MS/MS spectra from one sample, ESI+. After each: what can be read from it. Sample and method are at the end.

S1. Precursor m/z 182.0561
strong (>30%): 109.0522 [C6H7NO+•] 137.0345 [C6H5N2O2+] 154.0613 [C6H8N3O2+]
medium (5-30%): 108.0680 [C6H8N2+•] 118.0398 [C6H4N3+] 119.0479 [C6H5N3+•] 137.0582 [C6H7N3O+•] 138.0423 [C6H6N2O2+•] 140.0583 [C6H8N2O2+•] 155.0452 [C6H7N2O3+]
-> Likely formula C7H7N3O3 ([M+H]+, ion C7H8N3O3+). Class: Benzene and substituted derivatives. Confidence 0.97. Retention 1 s.
Candidates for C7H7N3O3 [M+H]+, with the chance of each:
- N-(4-nitroanilino)formamide, O=CNNc1ccc([N+](=O)[O-])cc1, p=0.05
- N-(2-nitroanilino)formamide, O=CNNc1ccccc1[N+](=O)[O-], p=0.05
- other, p=0.90

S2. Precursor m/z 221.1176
strong (>30%): 165.0549 [C9H9O3+] 179.1070 [C11H15O2+] 221.1171 [C13H17O3+ precursor]
medium (5-30%): 137.0599 [C8H9O2+] 161.0963 [C11H13O+] 175.1130 193.1230 [C12H17O2+] 203.1071 [C13H15O2+] 206.1631
weak (<5%): 203.1447
-> The ion is C13H17O3+. Confidence 1.00. Retention 7 s.

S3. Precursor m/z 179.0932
strong (>30%): 137.0824 [C6H9N4+]
medium (5-30%): 95.0603 [C5H7N2+] 179.0933 [C8H11N4O+ precursor]
weak (<5%): 120.0563 161.0826
-> Likely formula C8H10N4O ([M+H]+, ion C8H11N4O+). Confidence 0.90. Retention 9 s.

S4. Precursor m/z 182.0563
strong (>30%): 109.0524 [C6H7NO+•] 137.0348 [C6H5N2O2+] 140.0582 [C6H8N2O2+•]
medium (5-30%): 108.0683 [C6H8N2+•] 118.0399 [C6H4N3+] 119.0479 [C6H5N3+•] 137.0587 [C6H7N3O+•] 138.0425 [C6H6N2O2+•] 154.0616 [C6H8N3O2+] 155.0451 [C6H7N2O3+]
-> Likely formula C7H7N3O3 ([M+H]+, ion C7H8N3O3+). Class: Benzene and substituted derivatives. Confidence 0.97. Retention 10 s.
Candidates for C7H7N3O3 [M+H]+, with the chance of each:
- N-(4-nitroanilino)formamide, O=CNNc1ccc([N+](=O)[O-])cc1, p=0.05
- N-(2-nitroanilino)formamide, O=CNNc1ccccc1[N+](=O)[O-], p=0.05
- other, p=0.90

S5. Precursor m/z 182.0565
strong (>30%): 109.0521 [C6H7NO+•] 137.0347 [C6H5N2O2+] 140.0581 [C6H8N2O2+•]
medium (5-30%): 108.0682 [C6H8N2+•] 118.0397 [C6H4N3+] 119.0479 [C6H5N3+•] 137.0587 [C6H7N3O+•] 138.0425 [C6H6N2O2+•] 154.0612 [C6H8N3O2+] 155.0449 [C6H7N2O3+]
-> Likely formula C7H7N3O3 ([M+H]+, ion C7H8N3O3+). Class: Benzene and substituted derivatives. Confidence 0.97. Retention 11 s.
Candidates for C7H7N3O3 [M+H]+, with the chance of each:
- N-(4-nitroanilino)formamide, O=CNNc1ccc([N+](=O)[O-])cc1, p=0.05
- N-(2-nitroanilino)formamide, O=CNNc1ccccc1[N+](=O)[O-], p=0.05
- other, p=0.90

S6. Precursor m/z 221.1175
strong (>30%): 165.0547 [C9H9O3+] 179.1068 [C11H15O2+] 221.1170 [C13H17O3+ precursor]
medium (5-30%): 121.0650 [C8H9O+] 137.0593 [C8H9O2+] 161.0962 [C11H13O+] 175.1118 [C12H15O+] 175.1477 193.1223 [C12H17O2+] 203.1068 [C13H15O2+]
-> The ion is C13H17O3+. Confidence 1.00. Retention 18 s.

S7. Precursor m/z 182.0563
strong (>30%): 109.0523 [C6H7NO+•] 137.0348 [C6H5N2O2+] 140.0582 [C6H8N2O2+•] 154.0614 [C6H8N3O2+]
medium (5-30%): 108.0683 [C6H8N2+•] 118.0400 [C6H4N3+] 119.0480 [C6H5N3+•] 137.0587 [C6H7N3O+•] 138.0434 155.0463
-> Likely formula C7H7N3O3 ([M+H]+, ion C7H8N3O3+). Confidence 0.97. Retention 20 s.
Candidates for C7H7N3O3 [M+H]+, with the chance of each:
- N-(4-nitroanilino)formamide, O=CNNc1ccc([N+](=O)[O-])cc1, p=0.05
- N-(2-nitroanilino)formamide, O=CNNc1ccccc1[N+](=O)[O-], p=0.05
- other, p=0.90

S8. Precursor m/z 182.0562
strong (>30%): 137.0347 [C6H5N2O2+] 140.0582 [C6H8N2O2+•]
medium (5-30%): 108.0681 [C6H8N2+•] 109.0521 [C6H7NO+•] 118.0398 [C6H4N3+] 119.0479 [C6H5N3+•] 137.0589 [C6H7N3O+•] 138.0427 [C6H6N2O2+•] 154.0610 [C6H8N3O2+] 155.0458 [C6H7N2O3+]
-> Likely formula C7H7N3O3 ([M+H]+, ion C7H8N3O3+). Class: Benzene and substituted derivatives. Confidence 0.97. Retention 21 s.
Candidates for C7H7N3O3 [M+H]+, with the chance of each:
- N-(4-nitroanilino)formamide, O=CNNc1ccc([N+](=O)[O-])cc1, p=0.05
- N-(2-nitroanilino)formamide, O=CNNc1ccccc1[N+](=O)[O-], p=0.05
- other, p=0.90

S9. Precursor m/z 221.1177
strong (>30%): 165.0547 [C9H9O3+] 179.1069 [C11H15O2+] 221.1168 [C13H17O3+ precursor]
medium (5-30%): 121.0646 [C8H9O+] 137.0601 [C8H9O2+] 161.0959 [C11H13O+] 175.1111 [C12H15O+] 193.1215 [C12H17O2+] 203.1065 [C13H15O2+] 206.1620
-> The ion is C13H17O3+. Confidence 1.00. Retention 27 s.

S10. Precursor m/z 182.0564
strong (>30%): 109.0523 [C6H7NO+•] 137.0348 [C6H5N2O2+] 154.0614 [C6H8N3O2+]
medium (5-30%): 108.0681 [C6H8N2+•] 118.0401 [C6H4N3+] 119.0481 [C6H5N3+•] 137.0583 [C6H7N3O+•] 138.0428 [C6H6N2O2+•] 140.0583 [C6H8N2O2+•] 155.0450 [C6H7N2O3+]
-> Likely formula C7H7N3O3 ([M+H]+, ion C7H8N3O3+). Class: Benzene and substituted derivatives. Confidence 0.97. Retention 28 s.
Candidates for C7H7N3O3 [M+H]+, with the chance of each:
- N-(4-nitroanilino)formamide, O=CNNc1ccc([N+](=O)[O-])cc1, p=0.05
- N-(2-nitroanilino)formamide, O=CNNc1ccccc1[N+](=O)[O-], p=0.05
- other, p=0.90

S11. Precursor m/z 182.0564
strong (>30%): 109.0523 [C6H7NO+•] 137.0347 [C6H5N2O2+]
medium (5-30%): 108.0682 [C6H8N2+•] 118.0401 [C6H4N3+] 119.0478 [C6H5N3+•] 136.0506 [C6H6N3O+] 137.0587 [C6H7N3O+•] 138.0423 [C6H6N2O2+•] 140.0584 [C6H8N2O2+•] 154.0614 [C6H8N3O2+]
-> Likely formula C7H7N3O3 ([M+H]+, ion C7H8N3O3+). Class: Benzene and substituted derivatives. Confidence 0.97. Retention 30 s.
Candidates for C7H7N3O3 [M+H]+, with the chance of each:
- N-(4-nitroanilino)formamide, O=CNNc1ccc([N+](=O)[O-])cc1, p=0.05
- N-(2-nitroanilino)formamide, O=CNNc1ccccc1[N+](=O)[O-], p=0.05
- other, p=0.90

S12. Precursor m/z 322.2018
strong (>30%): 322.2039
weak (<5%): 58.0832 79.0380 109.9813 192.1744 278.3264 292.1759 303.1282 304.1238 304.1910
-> Unknown. Retention 56 s.

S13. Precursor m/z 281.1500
strong (>30%): 281.1499 [C14H21N2O4+ precursor]
medium (5-30%): 245.1289 [C14H17N2O2+] 263.1394 [C14H19N2O3+]
weak (<5%): 123.0794 136.0756 [C8H10NO+] 219.1135 [C12H15N2O2+] 235.1097 236.0918 [C12H14NO4+] 253.1195 263.1036
-> The ion is C14H21N2O4+. Confidence 0.99. Retention 78 s.
Candidates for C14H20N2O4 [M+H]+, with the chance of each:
- NCCCC(NC(Cc1ccccc1)C(=O)O)C(=O)O, p=0.16
- 2,5-bis(propylamino)terephthalic acid, CCCNc1cc(C(=O)O)c(NCCC)cc1C(=O)O, p=0.09
- other, p=0.75

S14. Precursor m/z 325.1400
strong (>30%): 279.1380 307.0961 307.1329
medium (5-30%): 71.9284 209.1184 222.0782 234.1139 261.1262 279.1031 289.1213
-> Not annotated. Retention 87 s.

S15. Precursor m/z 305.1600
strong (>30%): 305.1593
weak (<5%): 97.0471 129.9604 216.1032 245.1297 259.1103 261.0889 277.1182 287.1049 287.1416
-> Unassigned. Retention 92 s.

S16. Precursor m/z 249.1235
strong (>30%): 249.1238 [C13H17N2O3+ precursor]
medium (5-30%): 127.0755 [C7H11O2+] 231.1136 [C13H15N2O2+]
weak (<5%): 203.1189 [C12H15N2O+] 204.1022 [C12H14NO2+] 205.1327 221.0938 231.0407 231.0774 231.1488
-> The ion is C13H17N2O3+. Confidence 0.96. Retention 116 s.

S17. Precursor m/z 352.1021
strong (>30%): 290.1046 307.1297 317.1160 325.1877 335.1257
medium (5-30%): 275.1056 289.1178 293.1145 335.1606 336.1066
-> No annotation. Retention 118 s.

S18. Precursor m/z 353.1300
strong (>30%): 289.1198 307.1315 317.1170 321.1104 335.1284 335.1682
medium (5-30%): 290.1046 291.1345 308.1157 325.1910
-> No confident match or formula. Retention 126 s.

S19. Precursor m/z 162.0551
strong (>30%): 162.0550 [C9H8NO2+ precursor]
weak (<5%): 90.0461 [C7H6+•] 106.0650 [C7H8N+] 133.0284 [C8H5O2+] 134.0600 [C8H8NO+] 134.0962 141.0324 150.0466 156.0569
-> The ion is C9H8NO2+. Confidence 0.98. Retention 132 s.
Candidates, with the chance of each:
- 2-(methylcarbamoyl)benzoic acid, CNC(=O)c1ccccc1C(=O)O as [M+H-H2O]+, p=0.07
- N-Methylphthalimide, CN1C(=O)c2ccccc2C1=O as [M+H]+, p=0.05
- Hippuric acid, O=C(O)CNC(=O)c1ccccc1 as [M+H-H2O]+, p=0.04
- other, p=0.84

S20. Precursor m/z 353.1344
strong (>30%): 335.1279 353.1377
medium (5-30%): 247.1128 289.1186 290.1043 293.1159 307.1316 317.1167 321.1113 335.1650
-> Unknown. Retention 154 s.

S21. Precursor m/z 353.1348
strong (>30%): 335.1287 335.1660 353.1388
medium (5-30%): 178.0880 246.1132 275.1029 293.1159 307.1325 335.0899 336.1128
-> No annotation. Retention 163 s.

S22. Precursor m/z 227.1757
strong (>30%): 227.1755 [C12H23N2O2+ precursor]
medium (5-30%): 96.0807 [C6H10N+] 114.0913 [C6H12NO+] 209.1650 [C12H21N2O+]
weak (<5%): 100.1118 [C6H14N+] 113.1072 [C6H13N2+] 115.0756 199.0760 199.1120 210.1497
-> The ion is C12H23N2O2+. Confidence 0.99. Retention 170 s.

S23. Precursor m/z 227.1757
strong (>30%): 100.1119 [C6H14N+] 209.1648 [C12H21N2O+] 227.1750 [C12H23N2O2+ precursor]
weak (<5%): 83.0854
-> The ion is C12H23N2O2+. Confidence 1.00. Retention 178 s.

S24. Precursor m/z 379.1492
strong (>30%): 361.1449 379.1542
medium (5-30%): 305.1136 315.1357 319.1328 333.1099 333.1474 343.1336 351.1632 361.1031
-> Unknown. Retention 179 s.

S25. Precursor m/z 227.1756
strong (>30%): 100.1119 [C6H14N+] 209.1649 [C12H21N2O+] 227.1753 [C12H23N2O2+ precursor]
weak (<5%): 83.0854
-> The ion is C12H23N2O2+. Confidence 1.00. Retention 180 s.

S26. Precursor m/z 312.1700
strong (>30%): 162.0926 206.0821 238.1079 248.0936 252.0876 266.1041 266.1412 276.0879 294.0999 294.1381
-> No confident match or formula. Retention 184 s.

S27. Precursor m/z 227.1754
strong (>30%): 100.1119 [C6H14N+] 209.1650 [C12H21N2O+] 227.1755 [C12H23N2O2+ precursor]
weak (<5%): 83.0854
-> The ion is C12H23N2O2+. Confidence 1.00. Retention 187 s.

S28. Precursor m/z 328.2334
strong (>30%): 89.0596 [C4H9O2+] 133.0862 [C6H13O3+]
medium (5-30%): 103.0386 [C4H7O3+] 107.0705 [C4H11O3+] 177.1127 [C8H17O4+] 195.1232 [C8H19O5+] 283.1754 [C12H27O7+] 286.1393 292.0844 292.1212
-> Likely formula C14H30O7 ([M+NH4]+, ion C14H34NO7+). Class: Organooxygen compounds. Confidence 0.90. Retention 192 s.
Candidates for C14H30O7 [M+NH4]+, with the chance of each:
- CCOCCOCCOCCOCCOCCOCCO, p=0.48
- CCC(O)COCCOCCOCCOCCOCCO, p=0.03
- other, p=0.49

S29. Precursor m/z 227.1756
strong (>30%): 100.1120 [C6H14N+] 209.1651 [C12H21N2O+] 227.1756 [C12H23N2O2+ precursor]
weak (<5%): 83.0854
-> The ion is C12H23N2O2+. Confidence 1.00. Retention 196 s.

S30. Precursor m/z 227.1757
strong (>30%): 100.1121 [C6H14N+] 209.1654 [C12H21N2O+] 227.1759 [C12H23N2O2+ precursor]
weak (<5%): 83.0855
-> The ion is C12H23N2O2+. Confidence 1.00. Retention 197 s.

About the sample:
Source given for the study: environmental samples
Mass spectrometer: Q Exactive
Preparation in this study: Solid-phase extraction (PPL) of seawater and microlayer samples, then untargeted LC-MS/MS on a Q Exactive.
Extract: solid-phase extraction (PPL)
Material: total organic matter
Setting: seaspray mesocosm
Project: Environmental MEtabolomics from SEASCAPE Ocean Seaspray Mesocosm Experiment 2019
